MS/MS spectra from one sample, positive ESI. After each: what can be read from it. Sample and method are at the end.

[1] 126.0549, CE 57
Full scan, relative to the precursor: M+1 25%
# main peaks, over 10%
53.0392 [C4H5+ loss of C2H3NO2] 80.0500 [C5H6N+ loss of CH2O2] 84.0812 108.0447 [C6H6NO+ loss of H2O] 126.0552 [precursor]
# other peaks, up to 10%
55.0184 [C3H3O+ loss of C3H5NO] 62.0191 68.0138 [C3H2NO+ loss of C3H6O] 72.9375 81.0339 [C5H5O+ loss of CH3NO] 123.9918
Annotation: [M+H]+ of 6-(hydroxymethyl)pyridin-3-ol (C6H7NO2); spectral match. OCc1ccc(O)cn1 The isomer 3-Hydroxypyridine-2-methanol (OCc1ncccc1O) fits about as well. tR 40 s.

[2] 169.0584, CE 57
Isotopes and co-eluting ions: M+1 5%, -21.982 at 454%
# main peaks, over 10%
70.0656 [C4H8N+ loss of CH2NNaO3] 82.0655 [C5H8N+ loss of H2NNaO3] 109.0759 123.0920 139.0466 149.9565 151.0863 152.0324 [C5H7NNaO3+ loss of NH3] 169.0581 [precursor]
Annotation: C5H10N2NaO3+; most likely C5H10N2O3 as [M+Na]+. No structure assigned. Likely class: Carboxylic acids and derivatives. Estimated probability 0.95. tR 77 s.
Chance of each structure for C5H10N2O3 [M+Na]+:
  Glutamine, NC(=O)CCC(N)C(=O)O (0.37)
  4-Ureido-butyric acid, NC(=O)NCCCC(=O)O (0.06)
  not listed (0.57)

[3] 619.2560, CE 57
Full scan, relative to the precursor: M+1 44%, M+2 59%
# main peaks, over 10%
110.0967 [C7H12N+] 184.0160 310.1315
# other peaks, up to 10%
70.0657 78.0343 81.0703 82.0656 [C5H8N+] 128.1073 140.9976
Annotation: Composition C30H41Cl2N6O4+; not identified further. Likely class: Benzene and substituted derivatives. Estimated probability 1.00. tR 102 s.

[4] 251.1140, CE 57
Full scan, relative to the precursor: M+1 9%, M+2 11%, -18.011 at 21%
# main peaks, over 10%
70.0658 [C4H8N+ loss of C7H7N3O3] 81.0452 [C4H5N2+ loss of C7H10N2O3] 110.0717 [C5H8N3+ loss of C6H7NO3] 125.0712 [C6H9N2O+ loss of C5H6N2O2] 136.0507 [C6H6N3O+ loss of C5H9NO2] 177.1142 205.1087 [C10H13N4O+ loss of CH2O2] 233.1035 [C11H13N4O2+ loss of H2O] 251.1145 [precursor]
# other peaks, up to 10%
59.0498 [C3H7O+ loss of C8H8N4O2] 68.0502 [C4H6N+ loss of C7H9N3O3] 82.0529 83.0609 [C4H7N2+ loss of C7H8N2O3] 93.0451 [C5H5N2+ loss of C6H10N2O3] 98.9847 108.0561 [C5H6N3+ loss of C6H9NO3] 150.1026 [C8H12N3+ loss of C3H3NO3] 160.0871 [C9H10N3+ loss of C2H5NO3]
Annotation: C11H15N4O3+; most likely C11H14N4O3 as [M+H]+. No structure assigned. Likely class: Carboxylic acids and derivatives. Estimated probability 0.97. tR 133 s.

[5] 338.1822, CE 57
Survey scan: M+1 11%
# main peaks, over 10%
70.0657 [C4H8N+] 98.0606 [C5H8NO+] 125.0709 [C6H9N2O+] 167.1181 [C9H15N2O+ loss of C6H9N3O3] 195.1130 [C10H15N2O2+ loss of C5H9N3O2] 338.1818 [precursor]
# other peaks, up to 10%
56.0499 [C3H6N+] 68.0499 [C4H6N+] 74.0604 [C3H8NO+] 164.0817 [C8H10N3O+ loss of C7H14N2O3] 167.0930 210.0857 320.1737
Annotation: Tentative composition C15H24N5O4+. Estimated probability 0.59. tR 135 s.

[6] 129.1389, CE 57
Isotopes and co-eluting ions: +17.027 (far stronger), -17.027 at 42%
# main peaks, over 10%
58.0657 [C3H8N+ loss of C4H9N] 84.0813 [C5H10N+ loss of C2H7N] 112.1123 [C7H14N+ loss of NH3] 129.1388 [precursor]
# other peaks, up to 10%
56.0502 [C3H6N+ loss of C4H11N]
Annotation: Composition C7H17N2+; not identified further. Estimated probability 1.00. tR 195 s.
Chance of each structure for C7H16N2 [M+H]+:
  3-pyrrolidin-1-ylpropan-1-amine, NCCCN1CCCC1 (0.38)
  not listed (0.62)

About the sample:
MS platform: Thermo Q Exactive HF hybrid Orbitrap
Dose: 20 µM
Run type: medium control
Material: bacterial growth medium
Treatment: Zacopridehydrochloridehydrate
Medium: Brain Heart Infusion
Sample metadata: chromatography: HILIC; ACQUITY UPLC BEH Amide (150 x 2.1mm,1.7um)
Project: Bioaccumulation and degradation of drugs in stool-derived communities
